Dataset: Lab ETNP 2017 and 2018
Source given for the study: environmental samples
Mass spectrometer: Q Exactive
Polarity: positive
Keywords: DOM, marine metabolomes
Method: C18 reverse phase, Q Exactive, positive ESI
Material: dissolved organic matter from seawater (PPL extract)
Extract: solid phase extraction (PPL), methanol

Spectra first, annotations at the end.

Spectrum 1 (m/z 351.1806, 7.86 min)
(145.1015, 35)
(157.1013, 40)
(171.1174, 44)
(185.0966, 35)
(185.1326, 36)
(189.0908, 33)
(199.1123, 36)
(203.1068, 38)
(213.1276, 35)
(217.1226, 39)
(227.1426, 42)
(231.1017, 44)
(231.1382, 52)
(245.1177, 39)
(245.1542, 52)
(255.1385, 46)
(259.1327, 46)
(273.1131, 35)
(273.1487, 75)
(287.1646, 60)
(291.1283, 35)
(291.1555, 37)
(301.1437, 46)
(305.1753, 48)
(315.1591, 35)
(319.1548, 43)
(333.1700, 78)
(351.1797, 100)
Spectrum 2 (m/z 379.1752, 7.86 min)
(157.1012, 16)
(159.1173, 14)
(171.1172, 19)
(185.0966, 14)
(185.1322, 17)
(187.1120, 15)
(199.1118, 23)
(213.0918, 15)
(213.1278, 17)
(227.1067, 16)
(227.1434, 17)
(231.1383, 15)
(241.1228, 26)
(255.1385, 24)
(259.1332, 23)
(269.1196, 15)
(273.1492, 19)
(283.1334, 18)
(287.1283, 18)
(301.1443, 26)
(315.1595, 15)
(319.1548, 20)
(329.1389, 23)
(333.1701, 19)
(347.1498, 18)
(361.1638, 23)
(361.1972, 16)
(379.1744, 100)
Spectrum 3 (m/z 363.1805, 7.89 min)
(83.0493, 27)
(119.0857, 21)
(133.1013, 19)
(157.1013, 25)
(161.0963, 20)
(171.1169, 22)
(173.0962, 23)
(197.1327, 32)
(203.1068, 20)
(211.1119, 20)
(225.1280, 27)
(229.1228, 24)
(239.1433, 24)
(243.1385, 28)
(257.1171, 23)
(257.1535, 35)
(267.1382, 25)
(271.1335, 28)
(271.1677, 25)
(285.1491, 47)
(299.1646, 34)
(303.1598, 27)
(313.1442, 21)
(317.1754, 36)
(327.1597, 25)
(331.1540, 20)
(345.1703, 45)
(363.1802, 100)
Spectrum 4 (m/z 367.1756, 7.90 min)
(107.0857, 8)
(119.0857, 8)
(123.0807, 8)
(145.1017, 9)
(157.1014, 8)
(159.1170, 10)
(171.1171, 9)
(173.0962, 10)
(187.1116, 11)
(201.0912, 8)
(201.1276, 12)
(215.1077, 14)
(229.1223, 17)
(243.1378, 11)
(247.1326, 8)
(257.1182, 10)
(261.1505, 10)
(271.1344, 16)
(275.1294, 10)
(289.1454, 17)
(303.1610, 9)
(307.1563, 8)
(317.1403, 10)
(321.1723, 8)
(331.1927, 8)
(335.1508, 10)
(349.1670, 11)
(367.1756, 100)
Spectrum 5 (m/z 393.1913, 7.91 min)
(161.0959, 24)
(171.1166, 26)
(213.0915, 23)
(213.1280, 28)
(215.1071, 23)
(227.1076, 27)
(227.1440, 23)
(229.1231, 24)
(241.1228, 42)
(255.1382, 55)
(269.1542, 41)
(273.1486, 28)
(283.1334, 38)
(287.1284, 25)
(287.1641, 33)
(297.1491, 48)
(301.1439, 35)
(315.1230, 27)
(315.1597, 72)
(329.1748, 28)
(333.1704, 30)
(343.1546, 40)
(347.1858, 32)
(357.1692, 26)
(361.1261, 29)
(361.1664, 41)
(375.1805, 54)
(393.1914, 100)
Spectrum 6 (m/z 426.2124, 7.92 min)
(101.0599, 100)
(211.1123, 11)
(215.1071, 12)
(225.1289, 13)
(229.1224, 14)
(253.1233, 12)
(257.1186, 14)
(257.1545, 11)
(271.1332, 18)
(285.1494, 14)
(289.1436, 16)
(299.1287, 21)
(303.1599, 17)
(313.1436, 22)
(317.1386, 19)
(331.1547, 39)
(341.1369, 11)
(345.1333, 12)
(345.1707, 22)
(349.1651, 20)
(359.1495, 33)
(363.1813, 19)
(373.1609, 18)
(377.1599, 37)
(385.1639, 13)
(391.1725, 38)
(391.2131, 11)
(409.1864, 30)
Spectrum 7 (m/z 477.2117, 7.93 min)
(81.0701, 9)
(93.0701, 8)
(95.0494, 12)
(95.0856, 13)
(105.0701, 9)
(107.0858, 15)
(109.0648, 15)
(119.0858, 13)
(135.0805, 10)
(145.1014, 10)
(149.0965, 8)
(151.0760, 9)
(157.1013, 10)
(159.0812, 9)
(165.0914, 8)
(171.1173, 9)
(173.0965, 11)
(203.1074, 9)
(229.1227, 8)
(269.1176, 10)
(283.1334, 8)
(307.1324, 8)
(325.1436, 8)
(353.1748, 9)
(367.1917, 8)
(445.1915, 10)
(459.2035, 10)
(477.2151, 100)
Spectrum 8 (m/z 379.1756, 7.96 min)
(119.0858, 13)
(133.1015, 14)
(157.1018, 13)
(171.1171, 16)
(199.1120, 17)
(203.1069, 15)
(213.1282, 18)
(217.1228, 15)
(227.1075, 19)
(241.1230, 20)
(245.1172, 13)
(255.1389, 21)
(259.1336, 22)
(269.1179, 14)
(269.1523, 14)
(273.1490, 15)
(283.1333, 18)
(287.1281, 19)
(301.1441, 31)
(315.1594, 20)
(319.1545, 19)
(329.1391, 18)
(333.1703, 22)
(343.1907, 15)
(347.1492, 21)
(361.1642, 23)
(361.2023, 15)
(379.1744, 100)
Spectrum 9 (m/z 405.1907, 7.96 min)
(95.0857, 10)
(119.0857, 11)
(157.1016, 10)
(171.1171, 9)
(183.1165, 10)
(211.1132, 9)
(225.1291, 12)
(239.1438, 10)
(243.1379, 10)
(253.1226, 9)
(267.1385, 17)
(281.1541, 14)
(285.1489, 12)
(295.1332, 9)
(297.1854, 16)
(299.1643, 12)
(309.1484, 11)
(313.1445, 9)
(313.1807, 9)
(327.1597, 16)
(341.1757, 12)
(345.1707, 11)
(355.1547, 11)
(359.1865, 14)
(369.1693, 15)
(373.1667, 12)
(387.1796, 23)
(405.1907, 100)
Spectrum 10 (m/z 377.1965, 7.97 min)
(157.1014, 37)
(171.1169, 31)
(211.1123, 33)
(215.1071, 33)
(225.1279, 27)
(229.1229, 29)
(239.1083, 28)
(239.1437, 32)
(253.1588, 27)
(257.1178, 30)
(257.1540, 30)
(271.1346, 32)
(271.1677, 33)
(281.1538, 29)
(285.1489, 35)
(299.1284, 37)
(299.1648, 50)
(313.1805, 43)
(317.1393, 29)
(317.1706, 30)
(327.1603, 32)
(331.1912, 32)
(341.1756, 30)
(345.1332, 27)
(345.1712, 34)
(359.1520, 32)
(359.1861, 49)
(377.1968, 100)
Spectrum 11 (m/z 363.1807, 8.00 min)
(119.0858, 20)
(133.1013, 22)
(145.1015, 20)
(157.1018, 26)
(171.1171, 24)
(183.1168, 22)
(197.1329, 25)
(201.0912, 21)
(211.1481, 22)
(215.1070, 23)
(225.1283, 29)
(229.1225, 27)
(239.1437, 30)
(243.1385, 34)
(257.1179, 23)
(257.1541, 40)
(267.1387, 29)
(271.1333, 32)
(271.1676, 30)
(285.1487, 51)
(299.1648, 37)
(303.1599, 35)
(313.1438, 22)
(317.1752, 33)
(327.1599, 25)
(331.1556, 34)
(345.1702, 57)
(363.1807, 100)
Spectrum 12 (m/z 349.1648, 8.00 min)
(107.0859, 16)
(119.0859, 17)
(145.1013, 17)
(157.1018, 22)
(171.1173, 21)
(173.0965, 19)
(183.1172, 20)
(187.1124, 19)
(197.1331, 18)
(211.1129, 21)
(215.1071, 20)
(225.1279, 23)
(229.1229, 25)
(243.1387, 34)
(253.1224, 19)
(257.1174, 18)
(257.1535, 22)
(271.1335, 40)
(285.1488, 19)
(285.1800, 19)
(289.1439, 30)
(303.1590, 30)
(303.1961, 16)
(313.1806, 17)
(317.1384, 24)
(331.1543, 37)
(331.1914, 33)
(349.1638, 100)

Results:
1 (351.1806): Ion C19H27O6+, likely [M+H]+ of C19H26O6; structure open.
Annotated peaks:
351.1797 = C19H27O6+ (precursor)
333.1700 = C19H25O5+ (H2O lost)
319.1548 = C18H23O5+ (CH4O lost)
315.1591 = C19H23O4+ (2 H2O lost)
305.1753 = C18H25O4+ (CH2O2 lost)
301.1437 = C18H21O4+ (CH6O2 lost)
287.1646 = C18H23O3+ (CH2O2 + H2O lost)
273.1487 = C17H21O3+ (C2H6O3 lost)
273.1131 = C16H17O4+ (C3H10O2 lost)
259.1327 = C16H19O3+ (C3H8O3 lost)
255.1385 = C17H19O2+ (C2H8O4 lost)
245.1542 = C16H21O2+
245.1177 = C15H17O3+
231.1382 = C15H19O2+
231.1017 = C14H15O3+
227.1426 = C16H19O+
217.1226 = C14H17O2+
213.1276 = C15H17O+
203.1068 = C13H15O2+
199.1123 = C14H15O+
189.0908 = C12H13O2+
185.1326 = C14H17+
185.0966 = C13H13O+
171.1174 = C13H15+
157.1013 = C12H13+
145.1015 = C11H13+
2 (379.1752): Ion C20H27O7+, likely [M+H]+ of C20H26O7; structure open.
Annotated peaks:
379.1744 = C20H27O7+ (precursor)
347.1498 = C19H23O6+ (CH4O lost)
333.1701 = C19H25O5+ (CH2O2 lost)
329.1389 = C19H21O5+ (CH6O2 lost)
319.1548 = C18H23O5+ (C2H4O2 lost)
315.1595 = C19H23O4+ (CH2O2 + H2O lost)
301.1443 = C18H21O4+ (C2H6O3 lost)
287.1283 = C17H19O4+ (C3H8O3 lost)
283.1334 = C18H19O3+ (C2H8O4 lost)
273.1492 = C17H21O3+
259.1332 = C16H19O3+
255.1385 = C17H19O2+
241.1228 = C16H17O2+
231.1383 = C15H19O2+
227.1434 = C16H19O+
227.1067 = C15H15O2+
213.1278 = C15H17O+
213.0918 = C14H13O2+
199.1118 = C14H15O+
187.1120 = C13H15O+
185.1322 = C14H17+
185.0966 = C13H13O+
171.1172 = C13H15+
159.1173 = C12H15+
157.1012 = C12H13+
3 (363.1805): Composition C20H27O6+; not identified further.
Annotated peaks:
363.1802 = C20H27O6+ (precursor)
345.1703 = C20H25O5+ (H2O lost)
331.1540 = C19H23O5+ (CH4O lost)
327.1597 = C20H23O4+ (2 H2O lost)
317.1754 = C19H25O4+ (CH2O2 lost)
313.1442 = C19H21O4+ (CH6O2 lost)
303.1598 = C18H23O4+ (C2H4O2 lost)
299.1646 = C19H23O3+ (CH2O2 + H2O lost)
285.1491 = C18H21O3+ (C2H6O3 lost)
271.1335 = C17H19O3+ (C3H8O3 lost)
267.1382 = C18H19O2+ (C2H8O4 lost)
257.1535 = C17H21O2+
257.1171 = C16H17O3+
243.1385 = C16H19O2+
239.1433 = C17H19O+
229.1228 = C15H17O2+
225.1280 = C16H17O+
211.1119 = C15H15O+
203.1068 = C13H15O2+
197.1327 = C15H17+
173.0962 = C12H13O+
171.1169 = C13H15+
161.0963 = C11H13O+
157.1013 = C12H13+
133.1013 = C10H13+
119.0857 = C9H11+
83.0493 = C5H7O+
4 (367.1756): Ion C19H27O7+, likely [M+H]+ of C19H26O7; structure open.
Annotated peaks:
367.1756 = C19H27O7+ (precursor)
257.1182 = C16H17O3+
247.1326 = C15H19O3+
243.1378 = C16H19O2+
229.1223 = C15H17O2+
215.1077 = C14H15O2+
201.1276 = C14H17O+
201.0912 = C13H13O2+
187.1116 = C13H15O+
173.0962 = C12H13O+
171.1171 = C13H15+
159.1170 = C12H15+
157.1014 = C12H13+
145.1017 = C11H13+
123.0807 = C8H11O+
119.0857 = C9H11+
107.0857 = C8H11+
5 (393.1913): Ion C21H29O7+, likely [M+H]+ of C21H28O7; structure open.
Annotated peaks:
393.1914 = C21H29O7+ (precursor)
375.1805 = C21H27O6+ (H2O lost)
357.1692 = C21H25O5+ (2 H2O lost)
347.1858 = C20H27O5+ (CH2O2 lost)
343.1546 = C20H23O5+ (CH6O2 lost)
333.1704 = C19H25O5+ (C2H4O2 lost)
329.1748 = C20H25O4+ (CH2O2 + H2O lost)
315.1597 = C19H23O4+ (C2H6O3 lost)
315.1230 = C18H19O5+ (C3H10O2 lost)
301.1439 = C18H21O4+ (C3H8O3 lost)
297.1491 = C19H21O3+ (C2H8O4 lost)
287.1641 = C18H23O3+
287.1284 = C17H19O4+
283.1334 = C18H19O3+
273.1486 = C17H21O3+
269.1542 = C18H21O2+
255.1382 = C17H19O2+
241.1228 = C16H17O2+
229.1231 = C15H17O2+
227.1440 = C16H19O+
227.1076 = C15H15O2+
215.1071 = C14H15O2+
213.1280 = C15H17O+
213.0915 = C14H13O2+
171.1166 = C13H15+
161.0959 = C11H13O+
6 (426.2124): Ion C21H32NO8+, likely [M+NH4]+ of C21H28O8; structure open.
Annotated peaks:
409.1864 = C21H29O8+ (NH3 lost)
377.1599 = C20H25O7+ (CH7NO lost)
363.1813 = C20H27O6+ (CH5NO2 lost)
359.1495 = C20H23O6+ (CH9NO2 lost)
349.1651 = C19H25O6+ (C2H7NO2 lost)
345.1707 = C20H25O5+ (CH7NO3 lost)
345.1333 = C19H21O6+ (C2H11NO2 lost)
331.1547 = C19H23O5+ (C2H9NO3 lost)
317.1386 = C18H21O5+
313.1436 = C19H21O4+
303.1599 = C18H23O4+
299.1287 = C18H19O4+
289.1436 = C17H21O4+
285.1494 = C18H21O3+
257.1545 = C17H21O2+
229.1224 = C15H17O2+
215.1071 = C14H15O2+
211.1123 = C15H15O+
101.0599 = C5H9O2+
7 (477.2117): Tentative composition C25H33O9+.
Annotated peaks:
477.2151 = C25H33O9+ (precursor)
459.2035 = C25H31O8+ (H2O lost)
367.1917 = C23H27O4+
353.1748 = C22H25O4+
325.1436 = C20H21O4+
283.1334 = C18H19O3+
269.1176 = C17H17O3+
229.1227 = C15H17O2+
203.1074 = C13H15O2+
173.0965 = C12H13O+
171.1173 = C13H15+
165.0914 = C10H13O2+
159.0812 = C11H11O+
157.1013 = C12H13+
151.0760 = C9H11O2+
149.0965 = C10H13O+
145.1014 = C11H13+
135.0805 = C9H11O+
119.0858 = C9H11+
109.0648 = C7H9O+
107.0858 = C8H11+
105.0701 = C8H9+
95.0856 = C7H11+
95.0494 = C6H7O+
93.0701 = C7H9+
81.0701 = C6H9+
8 (379.1756): Ion C20H27O7+, likely [M+H]+ of C20H26O7; structure open.
Annotated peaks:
379.1744 = C20H27O7+ (precursor)
361.1642 = C20H25O6+ (H2O lost)
347.1492 = C19H23O6+ (CH4O lost)
333.1703 = C19H25O5+ (CH2O2 lost)
329.1391 = C19H21O5+ (CH6O2 lost)
319.1545 = C18H23O5+ (C2H4O2 lost)
315.1594 = C19H23O4+ (CH2O2 + H2O lost)
301.1441 = C18H21O4+ (C2H6O3 lost)
287.1281 = C17H19O4+ (C3H8O3 lost)
283.1333 = C18H19O3+ (C2H8O4 lost)
273.1490 = C17H21O3+
269.1179 = C17H17O3+
259.1336 = C16H19O3+
255.1389 = C17H19O2+
245.1172 = C15H17O3+
241.1230 = C16H17O2+
227.1075 = C15H15O2+
217.1228 = C14H17O2+
213.1282 = C15H17O+
203.1069 = C13H15O2+
199.1120 = C14H15O+
171.1171 = C13H15+
157.1018 = C12H13+
133.1015 = C10H13+
119.0858 = C9H11+
9 (405.1907): Ion C22H29O7+, likely [M+H]+ of C22H28O7; structure open.
Annotated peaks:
405.1907 = C22H29O7+ (precursor)
387.1796 = C22H27O6+ (H2O lost)
369.1693 = C22H25O5+ (2 H2O lost)
359.1865 = C21H27O5+ (CH2O2 lost)
355.1547 = C21H23O5+ (CH6O2 lost)
345.1707 = C20H25O5+ (C2H4O2 lost)
341.1757 = C21H25O4+ (CH2O2 + H2O lost)
327.1597 = C20H23O4+ (C2H6O3 lost)
313.1807 = C20H25O3+ (C2H4O4 lost)
313.1445 = C19H21O4+ (C3H8O3 lost)
309.1484 = C20H21O3+ (C2H8O4 lost)
299.1643 = C19H23O3+
297.1854 = C20H25O2+
295.1332 = C19H19O3+
285.1489 = C18H21O3+
281.1541 = C19H21O2+
267.1385 = C18H19O2+
253.1226 = C17H17O2+
243.1379 = C16H19O2+
239.1438 = C17H19O+
183.1165 = C14H15+
171.1171 = C13H15+
157.1016 = C12H13+
119.0857 = C9H11+
95.0857 = C7H11+
10 (377.1965): Ion C21H29O6+, likely [M+H]+ of C21H28O6; structure open.
Annotated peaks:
377.1968 = C21H29O6+ (precursor)
359.1861 = C21H27O5+ (H2O lost)
345.1712 = C20H25O5+ (CH4O lost)
341.1756 = C21H25O4+ (2 H2O lost)
331.1912 = C20H27O4+ (CH2O2 lost)
327.1603 = C20H23O4+ (CH6O2 lost)
317.1393 = C18H21O5+ (C3H8O lost)
313.1805 = C20H25O3+ (CH2O2 + H2O lost)
299.1648 = C19H23O3+ (C2H6O3 lost)
299.1284 = C18H19O4+ (C3H10O2 lost)
285.1489 = C18H21O3+ (C3H8O3 lost)
281.1538 = C19H21O2+ (C2H8O4 lost)
257.1540 = C17H21O2+
257.1178 = C16H17O3+
253.1588 = C18H21O+
239.1437 = C17H19O+
229.1229 = C15H17O2+
225.1279 = C16H17O+
215.1071 = C14H15O2+
211.1123 = C15H15O+
171.1169 = C13H15+
157.1014 = C12H13+
11 (363.1807): Composition C20H27O6+; not identified further.
Annotated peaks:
363.1807 = C20H27O6+ (precursor)
345.1702 = C20H25O5+ (H2O lost)
331.1556 = C19H23O5+ (CH4O lost)
327.1599 = C20H23O4+ (2 H2O lost)
317.1752 = C19H25O4+ (CH2O2 lost)
313.1438 = C19H21O4+ (CH6O2 lost)
303.1599 = C18H23O4+ (C2H4O2 lost)
299.1648 = C19H23O3+ (CH2O2 + H2O lost)
285.1487 = C18H21O3+ (C2H6O3 lost)
271.1333 = C17H19O3+ (C3H8O3 lost)
267.1387 = C18H19O2+ (C2H8O4 lost)
257.1541 = C17H21O2+
257.1179 = C16H17O3+
243.1385 = C16H19O2+
239.1437 = C17H19O+
229.1225 = C15H17O2+
225.1283 = C16H17O+
215.1070 = C14H15O2+
211.1481 = C16H19+
201.0912 = C13H13O2+
197.1329 = C15H17+
183.1168 = C14H15+
171.1171 = C13H15+
157.1018 = C12H13+
145.1015 = C11H13+
133.1013 = C10H13+
119.0858 = C9H11+
12 (349.1648): Composition C19H25O6+; not identified further.
Annotated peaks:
349.1638 = C19H25O6+ (precursor)
331.1543 = C19H23O5+ (H2O lost)
317.1384 = C18H21O5+ (CH4O lost)
303.1590 = C18H23O4+ (CH2O2 lost)
289.1439 = C17H21O4+ (C2H4O2 lost)
285.1488 = C18H21O3+ (CH2O2 + H2O lost)
271.1335 = C17H19O3+ (C2H6O3 lost)
257.1535 = C17H21O2+ (C2H4O4 lost)
257.1174 = C16H17O3+ (C3H8O3 lost)
253.1224 = C17H17O2+ (C2H8O4 lost)
243.1387 = C16H19O2+
229.1229 = C15H17O2+
225.1279 = C16H17O+
215.1071 = C14H15O2+
211.1129 = C15H15O+
197.1331 = C15H17+
187.1124 = C13H15O+
183.1172 = C14H15+
173.0965 = C12H13O+
171.1173 = C13H15+
157.1018 = C12H13+
145.1013 = C11H13+
119.0859 = C9H11+
107.0859 = C8H11+
